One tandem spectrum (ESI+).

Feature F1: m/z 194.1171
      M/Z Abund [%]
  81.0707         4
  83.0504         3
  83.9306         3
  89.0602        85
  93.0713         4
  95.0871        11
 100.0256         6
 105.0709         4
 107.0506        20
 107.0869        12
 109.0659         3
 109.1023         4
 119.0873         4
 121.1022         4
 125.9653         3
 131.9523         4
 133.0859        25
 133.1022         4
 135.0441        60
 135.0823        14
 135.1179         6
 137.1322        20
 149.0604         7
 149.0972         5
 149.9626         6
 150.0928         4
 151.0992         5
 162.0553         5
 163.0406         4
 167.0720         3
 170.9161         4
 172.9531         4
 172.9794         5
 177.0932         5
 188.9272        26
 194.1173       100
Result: Ion formula C11H16NO2+; adduct and structure open. tR 0.1 min.
Annotated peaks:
- 194.1173: C11H16NO2+ precursor
- 149.0972: C10H13O+
- 149.0604: C9H9O2+
- 135.1179: C10H15+
- 135.0441: C8H7O2+
- 121.1022: C9H13+
- 105.0709: C8H9+
- 81.0707: C6H9+

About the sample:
Source given for the study: environmental samples
MS platform: Q Exactive
Material: surface swab
Setting: roommates apartment
Extract: 50% ethanol swab
Project: MS Human Habitat Group 4
Keywords: Room, floor, furniture, environment
Repository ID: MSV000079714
